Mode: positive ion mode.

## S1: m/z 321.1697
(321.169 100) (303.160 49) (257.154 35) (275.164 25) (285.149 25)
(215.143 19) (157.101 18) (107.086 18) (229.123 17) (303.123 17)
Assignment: The ion is C18H25O5+. Estimated probability 1.00. Observed at 372 s.
Peak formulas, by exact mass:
- 107.086: C8H11+
- 157.101: C12H13+
- 215.143: C15H19O+
- 229.123: C15H17O2+ (C3H8O3 lost)
- 257.154: C17H21O2+ (CH2O2 + H2O lost)
- 275.164: C17H23O3+ (CH2O2 lost)
- 285.149: C18H21O3+ (2 H2O lost)
- 303.160: C18H23O4+ (H2O lost)
- 321.169: C18H25O5+ (precursor)

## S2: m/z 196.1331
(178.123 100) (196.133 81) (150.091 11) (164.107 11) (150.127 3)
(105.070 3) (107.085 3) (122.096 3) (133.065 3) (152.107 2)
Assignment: The ion is C11H18NO2+. Estimated probability 1.00. Observed at 373 s.
Peak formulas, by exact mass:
- 150.091: C9H12NO+ (C2H6O lost)
- 164.107: C10H14NO+ (CH4O lost)
- 178.123: C11H16NO+ (H2O lost)
- 196.133: C11H18NO2+ (precursor)

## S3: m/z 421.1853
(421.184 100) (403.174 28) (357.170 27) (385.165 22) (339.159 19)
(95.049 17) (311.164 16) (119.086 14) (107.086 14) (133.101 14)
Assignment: The ion is C22H29O8+. Estimated probability 0.99. Observed at 363 s.
Peak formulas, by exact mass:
- 95.049: C6H7O+
- 107.086: C8H11+
- 119.086: C9H11+
- 311.164: C20H23O3+
- 339.159: C21H23O4+ (CH6O4 lost)
- 357.170: C21H25O5+ (CH2O2 + H2O lost)
- 385.165: C22H25O6+ (2 H2O lost)
- 403.174: C22H27O7+ (H2O lost)
- 421.184: C22H29O8+ (precursor)

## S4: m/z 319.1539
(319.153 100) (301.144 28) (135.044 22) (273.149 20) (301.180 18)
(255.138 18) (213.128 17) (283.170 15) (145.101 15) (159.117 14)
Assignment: The ion is C18H23O5+. Estimated probability 1.00. Observed at 367 s.
Peak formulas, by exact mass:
- 135.044: C8H7O2+
- 159.117: C12H15+
- 213.128: C15H17O+
- 255.138: C17H19O2+ (CH2O2 + H2O lost)
- 273.149: C17H21O3+ (CH2O2 lost)
- 301.144: C18H21O4+ (H2O lost)
- 319.153: C18H23O5+ (precursor)

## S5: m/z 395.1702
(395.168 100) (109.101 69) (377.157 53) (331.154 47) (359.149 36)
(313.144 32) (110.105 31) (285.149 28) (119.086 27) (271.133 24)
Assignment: C20H27O8+; most likely C20H26O8 as [M+H]+. No structure assigned. Estimated probability 0.94. Observed at 363 s.
Peak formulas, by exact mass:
- 109.101: C8H13+
- 119.086: C9H11+
- 271.133: C17H19O3+
- 285.149: C18H21O3+
- 313.144: C19H21O4+ (CH6O4 lost)
- 331.154: C19H23O5+ (CH2O2 + H2O lost)
- 359.149: C20H23O6+ (2 H2O lost)
- 395.168: C20H27O8+ (precursor)

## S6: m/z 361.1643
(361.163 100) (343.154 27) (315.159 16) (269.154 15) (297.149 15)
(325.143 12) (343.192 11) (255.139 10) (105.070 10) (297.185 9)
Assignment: C20H25O6+; most likely C20H24O6 as [M+H]+. No structure assigned. Estimated probability 0.85. Observed at 364 s.
Peak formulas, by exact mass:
- 105.070: C8H9+
- 255.139: C17H19O2+
- 269.154: C18H21O2+ (C2H4O4 lost)
- 297.149: C19H21O3+ (CH2O2 + H2O lost)
- 315.159: C19H23O4+ (CH2O2 lost)
- 325.143: C20H21O4+ (2 H2O lost)
- 343.154: C20H23O5+ (H2O lost)
- 361.163: C20H25O6+ (precursor)

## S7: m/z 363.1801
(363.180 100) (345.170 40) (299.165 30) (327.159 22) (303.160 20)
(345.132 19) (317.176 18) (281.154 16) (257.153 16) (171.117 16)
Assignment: C20H27O6+; most likely C20H26O6 as [M+H]+. No structure assigned. Estimated probability 0.93. Observed at 369 s.
Peak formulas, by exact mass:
- 171.117: C13H15+
- 257.153: C17H21O2+
- 281.154: C19H21O2+ (CH6O4 lost)
- 299.165: C19H23O3+ (CH2O2 + H2O lost)
- 303.160: C18H23O4+ (C2H4O2 lost)
- 317.176: C19H25O4+ (CH2O2 lost)
- 327.159: C20H23O4+ (2 H2O lost)
- 345.170: C20H25O5+ (H2O lost)
- 363.180: C20H27O6+ (precursor)

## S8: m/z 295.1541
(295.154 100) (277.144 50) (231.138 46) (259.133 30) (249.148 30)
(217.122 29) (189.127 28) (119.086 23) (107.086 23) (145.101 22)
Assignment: C16H23O5+; most likely C16H22O5 as [M+H]+. No structure assigned. Estimated probability 0.81. Observed at 365 s.
Peak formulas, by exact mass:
- 107.086: C8H11+
- 119.086: C9H11+
- 189.127: C13H17O+
- 217.122: C14H17O2+ (C2H6O3 lost)
- 231.138: C15H19O2+ (CH2O2 + H2O lost)
- 249.148: C15H21O3+ (CH2O2 lost)
- 259.133: C16H19O3+ (2 H2O lost)
- 277.144: C16H21O4+ (H2O lost)
- 295.154: C16H23O5+ (precursor)
Possible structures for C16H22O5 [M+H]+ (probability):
- CC1=C(C=O)OC2OC3(C)CCC4C(C)CCC1C24OO3 12%
- CC=C1C(=O)OC2OC3(C)CCC4C(C)CCC1C24OO3 3%
- something else 85%

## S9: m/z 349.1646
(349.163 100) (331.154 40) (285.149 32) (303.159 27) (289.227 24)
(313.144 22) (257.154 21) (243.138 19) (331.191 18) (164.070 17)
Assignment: The ion is C19H25O6+. Estimated probability 1.00. Observed at 369 s.
Peak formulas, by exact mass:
- 243.138: C16H19O2+
- 257.154: C17H21O2+ (C2H4O4 lost)
- 285.149: C18H21O3+ (CH2O2 + H2O lost)
- 303.159: C18H23O4+ (CH2O2 lost)
- 313.144: C19H21O4+ (2 H2O lost)
- 331.154: C19H23O5+ (H2O lost)
- 349.163: C19H25O6+ (precursor)

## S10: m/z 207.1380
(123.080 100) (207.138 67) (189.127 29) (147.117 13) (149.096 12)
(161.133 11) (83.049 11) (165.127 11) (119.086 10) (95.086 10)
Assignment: The ion is C13H19O2+. Estimated probability 1.00. Observed at 371 s.
Peak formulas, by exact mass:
- 83.049: C5H7O+
- 95.086: C7H11+
- 119.086: C9H11+ (C4H8O2 lost)
- 123.080: C8H11O+ (C5H8O lost)
- 147.117: C11H15+ (C2H4O2 lost)
- 149.096: C10H13O+ (C3H6O lost)
- 161.133: C12H17+ (CH2O2 lost)
- 165.127: C11H17O+ (C2H2O lost)
- 189.127: C13H17O+ (H2O lost)
- 207.138: C13H19O2+ (precursor)

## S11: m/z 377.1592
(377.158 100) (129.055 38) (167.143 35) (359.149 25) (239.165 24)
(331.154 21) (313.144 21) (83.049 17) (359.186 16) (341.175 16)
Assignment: The ion is C20H25O7+. Estimated probability 1.00. Observed at 372 s.
Peak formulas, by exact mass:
- 83.049: C5H7O+
- 129.055: C6H9O3+
- 167.143: C11H19O+
- 313.144: C19H21O4+ (CH2O2 + H2O lost)
- 331.154: C19H23O5+ (CH2O2 lost)
- 359.149: C20H23O6+ (H2O lost)
- 377.158: C20H25O7+ (precursor)

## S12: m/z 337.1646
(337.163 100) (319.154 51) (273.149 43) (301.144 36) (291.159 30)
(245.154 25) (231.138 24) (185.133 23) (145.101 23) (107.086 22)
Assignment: C18H25O6+; most likely C18H24O6 as [M+H]+. No structure assigned. Estimated probability 0.99. Observed at 370 s.
Peak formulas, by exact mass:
- 107.086: C8H11+
- 185.133: C14H17+
- 231.138: C15H19O2+
- 245.154: C16H21O2+ (C2H4O4 lost)
- 273.149: C17H21O3+ (CH2O2 + H2O lost)
- 291.159: C17H23O4+ (CH2O2 lost)
- 301.144: C18H21O4+ (2 H2O lost)
- 319.154: C18H23O5+ (H2O lost)
- 337.163: C18H25O6+ (precursor)

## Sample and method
Source given for the study: environmental samples
Instrument: Q Exactive
Study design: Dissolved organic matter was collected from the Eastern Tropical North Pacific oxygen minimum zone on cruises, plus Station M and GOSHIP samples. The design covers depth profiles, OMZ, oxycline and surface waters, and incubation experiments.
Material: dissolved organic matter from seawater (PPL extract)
Extract: solid phase extraction (PPL), methanol
Method: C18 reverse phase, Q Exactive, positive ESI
Project: Lab ETNP 2017 and 2018
Repository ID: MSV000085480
